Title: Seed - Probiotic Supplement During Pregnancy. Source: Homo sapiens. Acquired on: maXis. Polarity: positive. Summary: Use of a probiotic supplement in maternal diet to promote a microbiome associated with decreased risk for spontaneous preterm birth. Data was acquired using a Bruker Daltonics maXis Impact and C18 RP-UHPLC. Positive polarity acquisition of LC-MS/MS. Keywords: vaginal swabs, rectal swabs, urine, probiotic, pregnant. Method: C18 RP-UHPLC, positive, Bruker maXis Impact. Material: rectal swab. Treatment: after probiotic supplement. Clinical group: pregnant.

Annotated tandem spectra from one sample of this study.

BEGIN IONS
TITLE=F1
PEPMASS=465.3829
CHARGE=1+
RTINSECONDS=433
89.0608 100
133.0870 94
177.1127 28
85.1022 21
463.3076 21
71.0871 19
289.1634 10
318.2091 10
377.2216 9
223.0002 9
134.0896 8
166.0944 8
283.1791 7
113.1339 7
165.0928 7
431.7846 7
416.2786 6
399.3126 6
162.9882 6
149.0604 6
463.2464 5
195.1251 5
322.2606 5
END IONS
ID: Likely formula C25H52O7 ([M+H]+, ion C25H53O7+). Likely class: Organooxygen compounds.
Fragment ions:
71.0871 C5H11+
85.1022 C6H13+
113.1339 C8H17+
149.0604 C9H9O2+
165.0928 C10H13O2+
195.1251 C8H19O5+
399.3126 C23H43O5+
Candidates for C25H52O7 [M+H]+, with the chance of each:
CCCCCCCCCCCCCOCCOCCOCCOCCOCCOCCO (42%)
CC(C)CCCCCCCCCCOCCOCCOCCOCCOCCOCCO (5%)
something else (53%)

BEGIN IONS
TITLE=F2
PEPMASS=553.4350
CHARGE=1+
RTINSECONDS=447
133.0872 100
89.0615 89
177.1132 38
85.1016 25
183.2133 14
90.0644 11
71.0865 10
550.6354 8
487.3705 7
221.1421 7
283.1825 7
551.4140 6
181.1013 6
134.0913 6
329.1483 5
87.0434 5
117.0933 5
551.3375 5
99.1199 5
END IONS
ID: Likely formula C29H60O9 ([M+H]+, ion C29H61O9+). Likely class: Organooxygen compounds.
Fragment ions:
71.0865 C5H11+
85.1016 C6H13+
87.0434 C4H7O2+
89.0615 C4H9O2+
133.0872 C6H13O3+
177.1132 C8H17O4+
181.1013 C14H13+
Candidates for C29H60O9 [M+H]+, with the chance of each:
CCCCCCCCCCCCCOCCOCCOCCOCCOCCOCCOCCOCCO (28%)
something else (72%)

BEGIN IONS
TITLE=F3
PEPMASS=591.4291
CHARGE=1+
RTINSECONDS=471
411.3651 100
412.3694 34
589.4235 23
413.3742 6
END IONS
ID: Likely formula C35H58O7 ([M+H]+, ion C35H59O7+).
Fragment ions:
411.3651 C29H47O+
Candidates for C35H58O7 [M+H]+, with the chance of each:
CCC(CCC(C)C1CCC2C3C(=O)C=C4CC(OC5OC(CO)C(O)C(O)C5O)CCC4(C)C3CCC12C)C(C)C (47%)
something else (53%)

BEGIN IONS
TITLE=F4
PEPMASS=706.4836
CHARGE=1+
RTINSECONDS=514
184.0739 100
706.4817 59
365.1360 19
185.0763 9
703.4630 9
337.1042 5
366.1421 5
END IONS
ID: ether phosphatidylcholine; PC O-32:7; C40H68NO7P; [M+H]+. Only the total of carbons and double bonds is known.

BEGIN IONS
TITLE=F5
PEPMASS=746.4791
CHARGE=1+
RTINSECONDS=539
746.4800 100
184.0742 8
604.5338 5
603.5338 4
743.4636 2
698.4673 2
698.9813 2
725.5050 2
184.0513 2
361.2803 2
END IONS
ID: Level 3: PC 34:8 | C42H68NO8P | [M+H]+. Only the total of carbons and double bonds is known.

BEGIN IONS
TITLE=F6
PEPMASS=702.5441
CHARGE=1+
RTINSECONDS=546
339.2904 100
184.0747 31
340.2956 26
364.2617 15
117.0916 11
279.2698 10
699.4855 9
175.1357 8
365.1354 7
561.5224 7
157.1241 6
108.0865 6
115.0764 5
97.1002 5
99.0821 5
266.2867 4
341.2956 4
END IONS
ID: Ion formula C39H77NO7P+; adduct and structure open. Likely class: Glycerophospholipids.
Fragment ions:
97.1002 C7H13+
99.0821 C6H11O+
115.0764 C6H11O2+
117.0916 C6H13O2+
157.1241 C9H17O2+
266.2867 C18H36N+
279.2698 C19H35O+
339.2904 C21H39O3+
561.5224 C37H69O3+

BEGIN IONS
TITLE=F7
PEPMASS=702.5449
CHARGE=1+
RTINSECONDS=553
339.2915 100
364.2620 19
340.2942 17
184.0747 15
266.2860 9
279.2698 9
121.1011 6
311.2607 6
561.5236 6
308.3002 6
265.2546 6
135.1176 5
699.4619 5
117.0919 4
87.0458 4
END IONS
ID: Ion formula C39H77NO7P+; adduct and structure open. Likely class: Glycerophospholipids.
Fragment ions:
87.0458 C4H7O2+
117.0919 C6H13O2+
121.1011 C9H13+
135.1176 C10H15+
265.2546 C18H33O+
266.2860 C18H36N+
279.2698 C19H35O+
311.2607 C19H35O3+
339.2915 C21H39O3+
561.5236 C37H69O3+

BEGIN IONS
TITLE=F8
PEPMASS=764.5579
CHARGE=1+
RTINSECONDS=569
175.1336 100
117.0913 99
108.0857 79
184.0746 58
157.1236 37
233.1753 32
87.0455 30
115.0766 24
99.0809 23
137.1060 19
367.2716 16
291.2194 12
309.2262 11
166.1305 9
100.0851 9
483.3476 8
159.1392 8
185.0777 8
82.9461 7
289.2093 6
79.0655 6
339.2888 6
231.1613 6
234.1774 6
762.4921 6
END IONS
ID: Lipid: PC O-36:6 (C44H78NO7P, [M+H]+).
Fragment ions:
87.0455 C4H7O2+
99.0809 C6H11O+
115.0766 C6H11O2+
117.0913 C6H13O2+
157.1236 C9H17O2+
159.1392 C9H19O2+
175.1336 C9H19O3+
231.1613 C12H23O4+
233.1753 C12H25O4+
339.2888 C21H39O3+

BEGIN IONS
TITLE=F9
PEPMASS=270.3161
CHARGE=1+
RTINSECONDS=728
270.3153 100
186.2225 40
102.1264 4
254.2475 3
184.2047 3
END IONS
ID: Ion formula C18H40N+; adduct and structure open. Likely class: Organonitrogen compounds.
Fragment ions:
102.1264 C6H16N+
184.2047 C12H26N+
186.2225 C12H28N+
270.3153 precursor

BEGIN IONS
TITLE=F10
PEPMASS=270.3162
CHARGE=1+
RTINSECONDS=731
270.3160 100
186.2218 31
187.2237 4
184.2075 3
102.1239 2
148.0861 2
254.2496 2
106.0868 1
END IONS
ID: Ion formula C18H40N+; adduct and structure open. Likely class: Organonitrogen compounds.
Fragment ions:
184.2075 C12H26N+
186.2218 C12H28N+
270.3160 precursor
